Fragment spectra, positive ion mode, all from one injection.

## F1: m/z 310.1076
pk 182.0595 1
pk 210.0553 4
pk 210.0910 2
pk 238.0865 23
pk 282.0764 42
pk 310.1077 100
Best ion formula, uncertain: C18H16NO4+. Estimated probability 0.58. Retention time: 3.0 min.
Peak assignments: 210.0553 C13H8NO2+ loss of C5H8O2; 210.0910 C14H12NO+ loss of C4H4O3; 238.0865 C15H12NO2+ loss of C3H4O2; 282.0764 C16H12NO4+ loss of C2H4; 310.1077 C18H16NO4+ (precursor)

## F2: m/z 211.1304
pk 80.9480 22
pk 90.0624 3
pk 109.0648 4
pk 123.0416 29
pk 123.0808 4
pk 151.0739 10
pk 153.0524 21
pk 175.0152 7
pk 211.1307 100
Ion formula C10H20NaO3+; adduct and structure open. Estimated probability 0.94. Retention time: 3.1 min.
Peak assignments: 109.0648 C7H9O+ loss of C3H11NaO2; 151.0739 C7H12NaO2+ loss of C3H8O; 153.0524 C6H10NaO3+ loss of C4H10; 211.1307 C10H20NaO3+ (precursor)

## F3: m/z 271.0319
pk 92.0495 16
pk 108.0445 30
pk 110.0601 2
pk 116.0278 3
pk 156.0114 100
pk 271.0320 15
C9H10N4O2S2, seen as [M+H]+. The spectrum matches sulfamethizole, O=S(=O)(Nc1nnc(C)s1)c1ccc(N)cc1 (MSI level 2). Belongs to Benzene and substituted derivatives. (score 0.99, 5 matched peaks). Retention time: 3.3 min.
Peak assignments: 92.0495 C6H6N+ loss of C3H5N3O2S2; 108.0445 C6H6NO+ loss of C3H5N3OS2; 110.0601 C6H8NO+ loss of C3H3N3OS2; 116.0278 C3H6N3S+ loss of C6H5NO2S; 156.0114 C6H6NO2S+ loss of C3H5N3S; 271.0320 C9H11N4O2S2+ (precursor)

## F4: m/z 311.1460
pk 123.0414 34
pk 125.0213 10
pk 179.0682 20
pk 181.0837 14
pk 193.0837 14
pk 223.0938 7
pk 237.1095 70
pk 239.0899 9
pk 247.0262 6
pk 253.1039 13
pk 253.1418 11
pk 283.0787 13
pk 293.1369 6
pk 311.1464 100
C14H24NaO6+; most likely C14H24O6 as [M+Na]+. No structure assigned. Estimated probability 0.94. Retention time: 3.3 min.
Peak assignments: 125.0213 C4H6NaO3+ loss of C10H18O3; 181.0837 C8H14NaO3+ loss of C6H10O3; 193.0837 C9H14NaO3+ loss of C5H10O3; 223.0938 C10H16NaO4+ loss of C4H8O2; 237.1095 C11H18NaO4+ loss of C3H6O2; 239.0899 C10H16NaO5+ loss of C4H8O; 253.1039 C11H18NaO5+ loss of C3H6O; 253.1418 C12H22NaO4+ loss of C2H2O2; 293.1369 C14H22NaO5+ loss of H2O; 311.1464 C14H24NaO6+ (precursor)

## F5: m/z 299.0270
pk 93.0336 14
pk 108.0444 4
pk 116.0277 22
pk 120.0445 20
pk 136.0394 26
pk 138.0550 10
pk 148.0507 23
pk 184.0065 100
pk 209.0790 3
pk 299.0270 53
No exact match. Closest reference: sulfamethizole, Cc1nnc(NS(=O)(=O)c2ccc(N)cc2)s1 ([M+H]+ 271.0318), shifted by +27.9949 (+CO). Likely C10H10N4O3S2, observed as [M+H]+. The formula is firmer than the structure. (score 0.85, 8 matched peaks). Retention time: 3.4 min.
Peak assignments: 93.0336 C6H5O+; 108.0444 C6H6NO+ loss of C4H5N3O2S2; 116.0277 C3H6N3S+ loss of C7H5NO3S; 120.0445 C7H6NO+ loss of C3H5N3O2S2; 136.0394 C7H6NO2+ loss of C3H5N3OS2; 138.0550 C7H8NO2+ loss of C3H3N3OS2; 148.0507 C7H6N3O+ loss of C3H5NO2S2; 184.0065 C7H6NO3S+ loss of C3H5N3S; 299.0270 C10H11N4O3S2+ (precursor)

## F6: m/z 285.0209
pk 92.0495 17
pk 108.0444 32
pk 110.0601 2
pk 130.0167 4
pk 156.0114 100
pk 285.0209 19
Level 2: Sulfachloropyridazine | C10H9ClN4O2S | [M+H]+ | Nc1ccc(S(=O)(=O)Nc2ccc(Cl)nn2)cc1. Class: Benzenoids > Benzene and substituted derivatives. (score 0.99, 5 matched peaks). Retention time: 3.7 min.
Peak assignments: 92.0495 C6H6N+ loss of C4H4ClN3O2S; 108.0444 C6H6NO+ loss of C4H4ClN3OS; 110.0601 C6H8NO+ loss of C4H2ClN3OS; 130.0167 C4H5ClN3+ loss of C6H5NO2S; 156.0114 C6H6NO2S+ loss of C4H4ClN3; 285.0209 C10H10ClN4O2S+ (precursor)

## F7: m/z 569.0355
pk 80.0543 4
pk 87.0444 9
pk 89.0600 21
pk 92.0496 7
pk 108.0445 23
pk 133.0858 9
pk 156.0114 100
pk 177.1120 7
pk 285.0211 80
Ion formula C20H19Cl2N8O4S2+; adduct and structure open. Likely class: Benzene and substituted derivatives. Estimated probability 1.00. Retention time: 3.7 min.
Peak assignments: 87.0444 C4H7O2+; 92.0496 C6H6N+; 108.0445 C6H6NO+

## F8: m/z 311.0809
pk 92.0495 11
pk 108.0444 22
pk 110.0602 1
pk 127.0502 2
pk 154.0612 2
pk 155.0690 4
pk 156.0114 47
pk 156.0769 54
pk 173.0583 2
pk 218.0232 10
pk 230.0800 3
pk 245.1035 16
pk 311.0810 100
Neutral formula C12H14N4O4S ([M+H]+); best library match Sulfadimethoxine, SMILES COc1cc(NS(=O)(=O)c2ccc(N)cc2)nc(OC)n1. (Benzenoids > Benzene and substituted derivatives). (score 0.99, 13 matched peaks). Retention time: 4.3 min.
Peak assignments: 92.0495 C6H6N+; 108.0444 C6H6NO+; 110.0602 C6H8NO+; 127.0502 C5H7N2O2+ loss of C7H8N2O2S; 154.0612 C6H8N3O2+ loss of C6H7NO2S; 156.0114 C6H6NO2S+ loss of C6H9N3O2; 156.0769 C6H10N3O2+ loss of C6H5NO2S; 218.0232 C6H8N3O4S+ loss of C6H7N; 245.1035 C12H13N4O2+ loss of H2O2S; 311.0810 C12H15N4O4S+ (precursor)

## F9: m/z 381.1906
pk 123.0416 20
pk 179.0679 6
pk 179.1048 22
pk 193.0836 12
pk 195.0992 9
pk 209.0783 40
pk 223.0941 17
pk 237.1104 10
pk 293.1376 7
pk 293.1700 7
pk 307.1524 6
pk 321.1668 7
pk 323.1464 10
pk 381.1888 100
No annotation. Retention time: 4.7 min.

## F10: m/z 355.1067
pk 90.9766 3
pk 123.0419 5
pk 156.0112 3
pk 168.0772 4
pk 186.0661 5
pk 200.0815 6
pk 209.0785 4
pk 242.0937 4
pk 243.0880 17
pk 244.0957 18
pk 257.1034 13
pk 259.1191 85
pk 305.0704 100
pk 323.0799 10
C14H19N4O5S+; most likely C14H18N4O5S as [M+H]+. No structure assigned. Estimated probability 0.95. Retention time: 4.8 min.
Peak assignments: 168.0772 C7H10N3O2+ loss of C7H9NO3S; 186.0661 C10H8N3O+ loss of C4H11NO4S; 200.0815 C11H10N3O+ loss of C3H9NO4S; 243.0880 C12H11N4O2+ loss of C2H8O3S; 244.0957 C12H12N4O2+•; 257.1034 C13H13N4O2+ loss of CH6O3S; 259.1191 C13H15N4O2+ loss of CH4O3S; 305.0704 C13H13N4O3S+ loss of CH6O2; 323.0799 C13H15N4O4S+ loss of CH4O

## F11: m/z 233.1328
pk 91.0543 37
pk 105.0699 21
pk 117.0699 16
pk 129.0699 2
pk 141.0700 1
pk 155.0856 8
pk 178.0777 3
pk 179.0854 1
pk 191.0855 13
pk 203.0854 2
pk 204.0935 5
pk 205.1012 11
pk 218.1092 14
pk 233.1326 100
Ion formula C18H17+; adduct and structure open. Estimated probability 1.00. Retention time: 4.8 min.
Peak assignments: 91.0543 C7H7+ loss of C11H10; 105.0699 C8H9+ loss of C10H8; 117.0699 C9H9+ loss of C9H8; 129.0699 C10H9+ loss of C8H8; 155.0856 C12H11+ loss of C6H6; 191.0855 C15H11+ loss of C3H6; 203.0854 C16H11+ loss of C2H6; 204.0935 C16H12+•; 205.1012 C16H13+ loss of C2H4; 218.1092 C17H14+•; 233.1326 C18H17+ (precursor)

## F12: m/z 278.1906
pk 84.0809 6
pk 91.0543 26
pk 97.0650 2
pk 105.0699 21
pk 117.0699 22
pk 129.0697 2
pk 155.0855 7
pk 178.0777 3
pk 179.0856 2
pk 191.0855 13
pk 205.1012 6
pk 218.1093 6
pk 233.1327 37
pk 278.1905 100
C20H23N, seen as [M+H]+. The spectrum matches Amitriptyline, CN(C)CCC=C1c2ccccc2CCc2ccccc21 (MSI level 2). Belongs to Dibenzocycloheptenes. Retention time: 5.0 min.
Peak assignments: 84.0809 C5H10N+ loss of C15H14; 91.0543 C7H7+ benzyl/tropylium; 105.0699 C8H9+ loss of C12H15N; 117.0699 C9H9+ loss of C11H15N; 129.0697 C10H9+ loss of C10H15N; 155.0855 C12H11+ loss of C8H13N; 179.0856 C14H11+ loss of C6H13N; 191.0855 C15H11+ loss of C5H13N; 205.1012 C16H13+ loss of C4H11N; 218.1093 C17H14+•; 233.1327 C18H17+ loss of C2H7N; 278.1905 C20H24N+ (precursor)

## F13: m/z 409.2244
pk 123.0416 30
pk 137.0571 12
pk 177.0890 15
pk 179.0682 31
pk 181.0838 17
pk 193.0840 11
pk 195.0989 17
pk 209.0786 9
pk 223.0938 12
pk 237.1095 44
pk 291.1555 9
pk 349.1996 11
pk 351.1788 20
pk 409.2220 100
Unassigned. Retention time: 5.2 min.

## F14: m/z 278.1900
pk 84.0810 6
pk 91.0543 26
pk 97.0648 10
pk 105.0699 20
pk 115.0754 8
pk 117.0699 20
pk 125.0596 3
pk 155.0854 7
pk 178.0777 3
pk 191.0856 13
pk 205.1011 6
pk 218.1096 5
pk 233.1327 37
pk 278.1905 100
Ion formula C20H24N+; adduct and structure open. Likely class: Dibenzocycloheptenes. Estimated probability 1.00. Retention time: 5.4 min.
Peak assignments: 84.0810 C5H10N+ loss of C15H14; 91.0543 C7H7+ loss of C13H17N; 105.0699 C8H9+ loss of C12H15N; 117.0699 C9H9+ loss of C11H15N; 155.0854 C12H11+ loss of C8H13N; 191.0856 C15H11+ loss of C5H13N; 205.1011 C16H13+ loss of C4H11N; 218.1096 C17H14+•; 233.1327 C18H17+ loss of C2H7N; 278.1905 C20H24N+ (precursor)

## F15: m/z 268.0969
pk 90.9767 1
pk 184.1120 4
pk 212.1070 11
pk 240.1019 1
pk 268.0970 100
Ion formula C16H14NO3+; adduct and structure open. Likely class: Coumarins and derivatives. Estimated probability 1.00. Retention time: 5.4 min.
Chance of each structure: Coumarin 343, O=C(O)c1cc2cc3c4c(c2oc1=O)CCCN4CCC3 as [M+H-H2O]+ 30%; Cc1cc(=O)oc2c1c(=O)n1c3c(cccc23)CCC1 as [M+H]+ 4%; other 66%
Peak assignments: 184.1120 C13H14N+ loss of C3O3; 212.1070 C14H14NO+ loss of C2O2; 240.1019 C15H14NO2+ loss of CO; 268.0970 C16H14NO3+ (precursor)

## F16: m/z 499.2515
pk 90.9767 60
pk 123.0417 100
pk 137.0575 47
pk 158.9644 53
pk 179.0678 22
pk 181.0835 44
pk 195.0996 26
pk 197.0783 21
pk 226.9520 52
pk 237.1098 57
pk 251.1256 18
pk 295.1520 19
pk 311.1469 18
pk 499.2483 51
Not annotated. Retention time: 5.6 min.

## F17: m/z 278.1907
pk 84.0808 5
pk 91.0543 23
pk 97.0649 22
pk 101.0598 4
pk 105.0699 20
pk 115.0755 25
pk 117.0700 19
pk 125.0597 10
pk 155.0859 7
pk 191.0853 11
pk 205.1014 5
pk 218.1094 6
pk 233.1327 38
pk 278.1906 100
Ion formula C20H24N+; adduct and structure open. Likely class: Dibenzocycloheptenes. Estimated probability 1.00. Retention time: 5.9 min.
Peak assignments: 84.0808 C5H10N+ loss of C15H14; 91.0543 C7H7+ loss of C13H17N; 105.0699 C8H9+ loss of C12H15N; 117.0700 C9H9+ loss of C11H15N; 155.0859 C12H11+ loss of C8H13N; 191.0853 C15H11+ loss of C5H13N; 205.1014 C16H13+ loss of C4H11N; 218.1094 C17H14+•; 233.1327 C18H17+ loss of C2H7N; 278.1906 C20H24N+ (precursor)

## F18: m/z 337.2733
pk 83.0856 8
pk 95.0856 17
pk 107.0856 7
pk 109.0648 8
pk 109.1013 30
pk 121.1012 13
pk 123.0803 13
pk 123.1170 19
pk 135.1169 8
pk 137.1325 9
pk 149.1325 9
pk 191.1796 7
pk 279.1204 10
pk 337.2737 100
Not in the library, but it fragments like FA 20:3 offset by +30.0106 = +CH2O. So [M+H]+ of C21H36O3. The scaffold is a hypothesis. Retention time: 6.1 min.
Peak assignments: 83.0856 C6H11+; 95.0856 C7H11+; 107.0856 C8H11+; 109.0648 C7H9O+; 109.1013 C8H13+; 121.1012 C9H13+; 123.1170 C9H15+; 135.1169 C10H15+; 137.1325 C10H17+; 149.1325 C11H17+ loss of C10H20O3; 337.2737 C21H37O3+ (precursor)

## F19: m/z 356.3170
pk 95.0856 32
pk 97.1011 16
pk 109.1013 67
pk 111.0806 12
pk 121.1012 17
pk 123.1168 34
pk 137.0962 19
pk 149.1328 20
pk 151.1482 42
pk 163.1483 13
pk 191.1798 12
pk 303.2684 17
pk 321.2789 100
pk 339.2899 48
C21H42NO3+; most likely C21H38O3 as [M+NH4]+. No structure assigned. Estimated probability 0.98. Retention time: 6.1 min.
Peak assignments: 95.0856 C7H11+; 97.1011 C7H13+; 109.1013 C8H13+; 111.0806 C7H11O+; 121.1012 C9H13+; 123.1168 C9H15+; 137.0962 C9H13O+; 149.1328 C11H17+; 151.1482 C11H19+; 163.1483 C12H19+ loss of C9H23NO3; 191.1798 C14H23+ loss of C7H19NO3; 303.2684 C21H35O+ loss of 2 H2O + NH3; 321.2789 C21H37O2+ loss of H2O + NH3; 339.2899 C21H39O3+ loss of NH3

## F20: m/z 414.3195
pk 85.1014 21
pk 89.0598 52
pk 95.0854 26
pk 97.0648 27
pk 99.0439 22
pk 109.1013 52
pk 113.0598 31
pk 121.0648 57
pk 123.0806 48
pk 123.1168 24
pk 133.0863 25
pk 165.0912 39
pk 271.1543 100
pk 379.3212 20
C23H44NO5+; most likely C23H40O5 as [M+NH4]+. No structure assigned. Estimated probability 0.93. Retention time: 6.1 min.
Peak assignments: 85.1014 C6H13+; 95.0854 C7H11+; 97.0648 C6H9O+; 99.0439 C5H7O2+; 109.1013 C8H13+; 113.0598 C6H9O2+; 121.0648 C8H9O+; 123.1168 C9H15+; 165.0912 C10H13O2+; 271.1543 C14H23O5+ loss of C9H21N

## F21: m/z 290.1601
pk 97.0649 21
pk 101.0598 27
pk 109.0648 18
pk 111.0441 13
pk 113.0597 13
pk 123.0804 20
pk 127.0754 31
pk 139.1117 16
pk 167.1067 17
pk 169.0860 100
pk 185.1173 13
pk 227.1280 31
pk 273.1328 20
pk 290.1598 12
Ion formula C13H24NO6+; adduct and structure open. Estimated probability 0.95. Retention time: 6.2 min.
Peak assignments: 97.0649 C6H9O+ loss of C7H15NO5; 101.0598 C5H9O2+ loss of C8H15NO4; 109.0648 C7H9O+ loss of C6H15NO5; 111.0441 C6H7O2+ loss of C7H17NO4; 113.0597 C6H9O2+ loss of C7H15NO4; 127.0754 C7H11O2+ loss of C6H13NO4; 139.1117 C9H15O+ loss of C4H9NO5; 167.1067 C10H15O2+ loss of C3H9NO4; 169.0860 C9H13O3+ loss of C4H11NO3; 185.1173 C10H17O3+ loss of C3H7NO3; 227.1280 C12H19O4+ loss of CH5NO2; 273.1328 C13H21O6+ loss of NH3; 290.1598 C13H24NO6+ (precursor)

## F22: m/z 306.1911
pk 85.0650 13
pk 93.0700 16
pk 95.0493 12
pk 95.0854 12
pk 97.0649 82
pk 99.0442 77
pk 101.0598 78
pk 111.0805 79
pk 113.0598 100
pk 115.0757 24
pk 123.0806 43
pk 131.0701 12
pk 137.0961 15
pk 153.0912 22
Best ion formula, uncertain: C14H28NO6+. Estimated probability 0.83. Retention time: 6.3 min.
Peak assignments: 85.0650 C5H9O+; 93.0700 C7H9+; 95.0493 C6H7O+; 95.0854 C7H11+; 97.0649 C6H9O+; 99.0442 C5H7O2+; 101.0598 C5H9O2+; 111.0805 C7H11O+ loss of C7H17NO5; 113.0598 C6H9O2+ loss of C8H19NO4; 115.0757 C6H11O2+ loss of C8H17NO4; 131.0701 C6H11O3+ loss of C8H17NO3; 137.0961 C9H13O+ loss of C5H15NO5; 153.0912 C9H13O2+ loss of C5H15NO4

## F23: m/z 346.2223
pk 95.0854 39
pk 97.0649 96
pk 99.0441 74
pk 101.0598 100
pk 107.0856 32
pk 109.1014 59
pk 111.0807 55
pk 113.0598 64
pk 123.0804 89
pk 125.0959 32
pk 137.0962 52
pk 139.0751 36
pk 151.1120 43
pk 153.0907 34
Ion formula C17H32NO6+; adduct and structure open. Estimated probability 0.96. Retention time: 6.6 min.
Peak assignments: 95.0854 C7H11+; 97.0649 C6H9O+; 99.0441 C5H7O2+; 101.0598 C5H9O2+; 107.0856 C8H11+; 109.1014 C8H13+; 111.0807 C7H11O+; 113.0598 C6H9O2+; 125.0959 C8H13O+; 137.0962 C9H13O+; 139.0751 C8H11O2+; 151.1120 C10H15O+ loss of C7H17NO5; 153.0907 C9H13O2+ loss of C8H19NO4

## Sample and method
MS platform: Q Exactive
Preparation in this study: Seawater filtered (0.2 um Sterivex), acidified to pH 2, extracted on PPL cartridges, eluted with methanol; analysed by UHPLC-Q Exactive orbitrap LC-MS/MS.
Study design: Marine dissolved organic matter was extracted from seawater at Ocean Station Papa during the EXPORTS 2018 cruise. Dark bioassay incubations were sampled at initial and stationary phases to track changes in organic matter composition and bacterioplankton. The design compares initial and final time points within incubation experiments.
Run type: pooled QC
Study: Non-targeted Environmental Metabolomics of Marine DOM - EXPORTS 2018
Keywords: Metabolomics, DOM, Marine DOM, Phytoplankton
